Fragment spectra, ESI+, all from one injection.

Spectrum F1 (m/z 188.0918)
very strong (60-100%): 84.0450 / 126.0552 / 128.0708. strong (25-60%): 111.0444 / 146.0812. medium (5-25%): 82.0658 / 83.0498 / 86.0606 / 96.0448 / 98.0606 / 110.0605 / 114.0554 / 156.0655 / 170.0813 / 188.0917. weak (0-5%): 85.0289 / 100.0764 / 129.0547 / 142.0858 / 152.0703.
Composition C8H14NO4+; not identified further. Likely class: Organooxygen compounds. tR 1.4 min.
Peak assignments: 82.0658 C5H8N+; 83.0498 C5H7O+; 84.0450 C4H6NO+; 86.0606 C4H8NO+; 96.0448 C5H6NO+ (C3H8O3 lost); 98.0606 C5H8NO+ (C3H6O3 lost); 100.0764 C5H10NO+ (C3H4O3 lost); 110.0605 C6H8NO+ (C2H6O3 lost); 111.0444 C6H7O2+ (C2H7NO2 lost); 114.0554 C5H8NO2+ (C3H6O2 lost); 126.0552 C6H8NO2+ (C2H6O2 lost); 128.0708 C6H10NO2+ (C2H4O2 lost); 146.0812 C6H12NO3+ (C2H2O lost); 152.0703 C8H10NO2+ (2 H2O lost); 156.0655 C7H10NO3+ (CH4O lost); 170.0813 C8H12NO3+ (H2O lost); 188.0917 precursor

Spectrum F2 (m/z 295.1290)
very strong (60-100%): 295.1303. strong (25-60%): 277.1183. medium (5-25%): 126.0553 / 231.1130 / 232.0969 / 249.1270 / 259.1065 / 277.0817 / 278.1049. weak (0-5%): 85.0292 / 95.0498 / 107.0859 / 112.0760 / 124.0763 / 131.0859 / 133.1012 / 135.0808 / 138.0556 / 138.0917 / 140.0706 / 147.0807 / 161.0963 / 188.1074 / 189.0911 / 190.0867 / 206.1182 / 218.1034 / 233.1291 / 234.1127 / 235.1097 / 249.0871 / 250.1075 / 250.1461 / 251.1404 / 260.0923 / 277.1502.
Composition C14H19N2O5+; not identified further. tR 1.4 min.
Peak assignments: 85.0292 C4H5O2+; 95.0498 C6H7O+; 107.0859 C8H11+; 112.0760 C6H10NO+; 124.0763 C7H10NO+; 126.0553 C6H8NO2+; 131.0859 C10H11+; 133.1012 C10H13+; 135.0808 C9H11O+; 138.0556 C7H8NO2+; 138.0917 C8H12NO+; 140.0706 C7H10NO2+; 147.0807 C10H11O+; 161.0963 C11H13O+; 188.1074 C12H14NO+; 189.0911 C12H13O2+; 190.0867 C11H12NO2+; 206.1182 C12H16NO2+ (C2H3NO3 lost); 218.1034 C9H16NO5+ (C5H3N lost); 231.1130 C13H15N2O2+ (CH2O2 + H2O lost); 232.0969 C13H14NO3+ (CH5NO2 lost); 233.1291 C13H17N2O2+ (CH2O3 lost); 234.1127 C13H16NO3+ (CH3NO2 lost); 249.0871 C12H13N2O4+ (C2H6O lost); 250.1075 C13H16NO4+ (CH3NO lost); 251.1404 C13H19N2O3+ (CO2 lost); 260.0923 C14H14NO4+ (H2O + NH3 lost); 277.1183 C14H17N2O4+ (H2O lost); 295.1303 precursor

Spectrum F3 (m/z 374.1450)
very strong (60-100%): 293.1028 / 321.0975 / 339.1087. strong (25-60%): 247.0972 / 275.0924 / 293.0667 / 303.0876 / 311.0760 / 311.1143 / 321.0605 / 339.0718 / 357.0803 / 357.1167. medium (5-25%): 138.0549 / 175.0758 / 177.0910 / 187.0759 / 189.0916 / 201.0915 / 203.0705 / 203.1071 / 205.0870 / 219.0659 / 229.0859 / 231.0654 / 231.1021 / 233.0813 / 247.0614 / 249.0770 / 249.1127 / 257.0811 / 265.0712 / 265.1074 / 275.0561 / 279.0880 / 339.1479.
C16H24NO9+; most likely C16H20O9 as [M+NH4]+. No structure assigned. tR 1.5 min.
Peak assignments: 175.0758 C11H11O2+; 177.0910 C11H13O2+; 187.0759 C12H11O2+; 189.0916 C12H13O2+; 201.0915 C13H13O2+; 203.0705 C12H11O3+; 203.1071 C13H15O2+; 205.0870 C12H13O3+; 229.0859 C14H13O3+; 231.0654 C13H11O4+; 231.1021 C14H15O3+; 233.0813 C13H13O4+; 247.0614 C13H11O5+; 247.0972 C14H15O4+; 249.0770 C13H13O5+; 249.1127 C14H17O4+; 257.0811 C15H13O4+; 265.0712 C13H13O6+; 265.1074 C14H17O5+; 275.0561 C14H11O6+ (C2H13NO3 lost); 275.0924 C15H15O5+ (CH9NO4 lost); 279.0880 C14H15O6+ (C2H9NO3 lost); 293.0667 C14H13O7+ (C2H11NO2 lost); 293.1028 C15H17O6+ (CH7NO3 lost); 303.0876 C16H15O6+ (H9NO3 lost); 311.1143 C15H19O7+ (CH5NO2 lost); 321.0975 C16H17O7+ (2 H2O + NH3 lost); 339.1087 C16H19O8+ (H2O + NH3 lost)

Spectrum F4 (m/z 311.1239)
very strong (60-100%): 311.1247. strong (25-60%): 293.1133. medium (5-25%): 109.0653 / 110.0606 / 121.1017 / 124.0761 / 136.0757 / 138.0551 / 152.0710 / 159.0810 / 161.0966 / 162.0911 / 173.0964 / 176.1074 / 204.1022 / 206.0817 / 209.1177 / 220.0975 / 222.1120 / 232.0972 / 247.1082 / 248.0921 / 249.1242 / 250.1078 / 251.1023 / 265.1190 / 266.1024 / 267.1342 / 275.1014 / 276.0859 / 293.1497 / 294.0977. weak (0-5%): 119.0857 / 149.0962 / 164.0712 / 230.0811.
C14H19N2O6+; most likely C14H18N2O6 as [M+H]+. No structure assigned. tR 1.5 min.
Peak assignments: 109.0653 C7H9O+; 110.0606 C6H8NO+; 119.0857 C9H11+; 121.1017 C9H13+; 124.0761 C7H10NO+; 136.0757 C8H10NO+; 138.0551 C7H8NO2+; 149.0962 C10H13O+; 152.0710 C8H10NO2+; 159.0810 C11H11O+; 161.0966 C11H13O+; 162.0911 C10H12NO+; 164.0712 C9H10NO2+; 176.1074 C11H14NO+; 204.1022 C12H14NO2+; 206.0817 C11H12NO3+; 209.1177 C12H17O3+; 220.0975 C12H14NO3+ (C2H5NO3 lost); 230.0811 C13H12NO3+ (CH7NO3 lost); 232.0972 C13H14NO3+ (CH5NO3 lost); 247.1082 C13H15N2O3+ (CH2O2 + H2O lost); 248.0921 C13H14NO4+ (CH5NO2 lost); 249.1242 C13H17N2O3+ (CH2O3 lost); 250.1078 C13H16NO4+ (CH3NO2 lost); 265.1190 C13H17N2O4+ (CH2O2 lost); 266.1024 C13H16NO5+ (CH3NO lost); 267.1342 C13H19N2O4+ (CO2 lost); 293.1133 C14H17N2O5+ (H2O lost); 294.0977 C14H16NO6+ (NH3 lost); 311.1247 precursor

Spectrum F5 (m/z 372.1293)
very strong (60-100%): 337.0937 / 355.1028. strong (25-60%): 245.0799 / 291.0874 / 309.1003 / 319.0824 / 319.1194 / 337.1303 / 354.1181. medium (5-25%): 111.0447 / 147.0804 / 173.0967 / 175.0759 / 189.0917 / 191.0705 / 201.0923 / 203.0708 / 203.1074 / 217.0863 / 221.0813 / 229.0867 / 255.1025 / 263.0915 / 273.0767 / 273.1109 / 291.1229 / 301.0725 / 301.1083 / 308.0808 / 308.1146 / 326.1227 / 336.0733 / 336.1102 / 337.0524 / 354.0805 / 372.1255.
Composition C16H22NO9+; not identified further. tR 1.5 min.
Peak assignments: 111.0447 C6H7O2+; 147.0804 C10H11O+; 175.0759 C11H11O2+; 189.0917 C12H13O2+; 191.0705 C11H11O3+; 201.0923 C13H13O2+; 203.0708 C12H11O3+; 203.1074 C13H15O2+; 217.0863 C13H13O3+; 221.0813 C12H13O4+; 229.0867 C14H13O3+; 263.0915 C14H15O5+; 273.0767 C15H13O5+ (CH9NO4 lost); 291.0874 C15H15O6+ (CH7NO3 lost); 301.0725 C16H13O6+ (H9NO3 lost); 308.1146 C15H18NO6+ (CH2O2 + H2O lost); 319.0824 C16H15O7+ (2 H2O + NH3 lost); 337.0937 C16H17O8+ (H2O + NH3 lost); 355.1028 C16H19O9+ (NH3 lost)

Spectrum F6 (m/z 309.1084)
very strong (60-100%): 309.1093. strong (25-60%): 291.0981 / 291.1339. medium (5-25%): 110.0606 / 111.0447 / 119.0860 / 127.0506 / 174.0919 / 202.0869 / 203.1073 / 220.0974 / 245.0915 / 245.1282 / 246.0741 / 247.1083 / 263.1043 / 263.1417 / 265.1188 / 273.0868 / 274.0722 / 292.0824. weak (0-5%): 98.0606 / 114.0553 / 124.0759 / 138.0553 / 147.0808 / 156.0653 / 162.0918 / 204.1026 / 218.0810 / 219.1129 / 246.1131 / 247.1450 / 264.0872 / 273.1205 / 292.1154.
Composition C14H17N2O6+; not identified further. tR 1.5 min.
Peak assignments: 98.0606 C5H8NO+; 110.0606 C6H8NO+; 111.0447 C6H7O2+; 114.0553 C5H8NO2+; 119.0860 C9H11+; 124.0759 C7H10NO+; 127.0506 C5H7N2O2+; 138.0553 C7H8NO2+; 147.0808 C10H11O+; 156.0653 C7H10NO3+; 162.0918 C10H12NO+; 174.0919 C11H12NO+; 202.0869 C12H12NO2+; 203.1073 C13H15O2+; 204.1026 C12H14NO2+; 218.0810 C12H12NO3+ (C2H5NO3 lost); 219.1129 C12H15N2O2+ (C2H2O4 lost); 220.0974 C12H14NO3+ (C2H3NO3 lost); 247.1083 C13H15N2O3+ (CH2O3 lost); 263.1043 C13H15N2O4+ (CH2O2 lost); 264.0872 C13H14NO5+ (CH3NO lost); 265.1188 C13H17N2O4+ (CO2 lost); 273.0868 C14H13N2O4+ (2 H2O lost); 274.0722 C14H12NO5+ (H2O + NH3 lost); 291.0981 C14H15N2O5+ (H2O lost); 292.0824 C14H14NO6+ (NH3 lost); 309.1093 precursor

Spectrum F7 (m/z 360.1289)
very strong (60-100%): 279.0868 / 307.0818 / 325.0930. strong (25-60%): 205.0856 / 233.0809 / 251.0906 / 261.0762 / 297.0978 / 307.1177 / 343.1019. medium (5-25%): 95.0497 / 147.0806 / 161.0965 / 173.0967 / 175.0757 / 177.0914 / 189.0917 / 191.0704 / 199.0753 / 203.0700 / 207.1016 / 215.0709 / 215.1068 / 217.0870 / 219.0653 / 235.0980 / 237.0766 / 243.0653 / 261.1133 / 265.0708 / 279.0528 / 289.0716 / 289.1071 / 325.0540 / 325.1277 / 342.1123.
C15H22NO9+; most likely C15H18O9 as [M+NH4]+. No structure assigned. tR 1.5 min.
Peak assignments: 95.0497 C6H7O+; 147.0806 C10H11O+; 161.0965 C11H13O+; 175.0757 C11H11O2+; 177.0914 C11H13O2+; 189.0917 C12H13O2+; 191.0704 C11H11O3+; 199.0753 C13H11O2+; 203.0700 C12H11O3+; 205.0856 C12H13O3+; 207.1016 C12H15O3+; 215.0709 C13H11O3+; 215.1068 C14H15O2+; 217.0870 C13H13O3+; 219.0653 C12H11O4+; 233.0809 C13H13O4+; 235.0980 C13H15O4+; 237.0766 C12H13O5+; 243.0653 C14H11O4+; 261.0762 C14H13O5+ (CH9NO4 lost); 265.0708 C13H13O6+ (C2H9NO3 lost); 279.0868 C14H15O6+ (CH7NO3 lost); 289.0716 C15H13O6+ (H9NO3 lost); 297.0978 C14H17O7+ (CH5NO2 lost); 307.0818 C15H15O7+ (2 H2O + NH3 lost); 325.0930 C15H17O8+ (H2O + NH3 lost)

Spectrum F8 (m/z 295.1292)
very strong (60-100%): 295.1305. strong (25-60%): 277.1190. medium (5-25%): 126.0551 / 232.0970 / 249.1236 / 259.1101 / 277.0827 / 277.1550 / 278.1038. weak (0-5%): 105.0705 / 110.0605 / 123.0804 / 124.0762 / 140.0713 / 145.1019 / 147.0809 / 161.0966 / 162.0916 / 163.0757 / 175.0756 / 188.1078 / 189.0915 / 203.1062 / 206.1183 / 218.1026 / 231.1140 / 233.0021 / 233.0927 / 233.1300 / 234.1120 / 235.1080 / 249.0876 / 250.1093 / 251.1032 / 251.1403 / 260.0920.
Composition C14H19N2O5+; not identified further. tR 1.5 min.
Peak assignments: 105.0705 C8H9+; 110.0605 C6H8NO+; 123.0804 C8H11O+; 124.0762 C7H10NO+; 126.0551 C6H8NO2+; 140.0713 C7H10NO2+; 147.0809 C10H11O+; 161.0966 C11H13O+; 162.0916 C10H12NO+; 163.0757 C10H11O2+; 175.0756 C11H11O2+; 188.1078 C12H14NO+; 189.0915 C12H13O2+; 206.1183 C12H16NO2+ (C2H3NO3 lost); 218.1026 C9H16NO5+ (C5H3N lost); 231.1140 C13H15N2O2+ (CH2O2 + H2O lost); 232.0970 C13H14NO3+ (CH5NO2 lost); 233.0927 C12H13N2O3+ (C2H6O2 lost); 233.1300 C13H17N2O2+ (CH2O3 lost); 235.1080 C12H15N2O3+ (C2H4O2 lost); 249.0876 C12H13N2O4+ (C2H6O lost); 249.1236 C13H17N2O3+ (CH2O2 lost); 251.1032 C12H15N2O4+ (C2H4O lost); 251.1403 C13H19N2O3+ (CO2 lost); 260.0920 C14H14NO4+ (H2O + NH3 lost); 277.1190 C14H17N2O4+ (H2O lost); 278.1038 C14H16NO5+ (NH3 lost); 295.1305 precursor

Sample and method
Source given for the study: environmental samples
Mass spectrometer: Q Exactive
Preparation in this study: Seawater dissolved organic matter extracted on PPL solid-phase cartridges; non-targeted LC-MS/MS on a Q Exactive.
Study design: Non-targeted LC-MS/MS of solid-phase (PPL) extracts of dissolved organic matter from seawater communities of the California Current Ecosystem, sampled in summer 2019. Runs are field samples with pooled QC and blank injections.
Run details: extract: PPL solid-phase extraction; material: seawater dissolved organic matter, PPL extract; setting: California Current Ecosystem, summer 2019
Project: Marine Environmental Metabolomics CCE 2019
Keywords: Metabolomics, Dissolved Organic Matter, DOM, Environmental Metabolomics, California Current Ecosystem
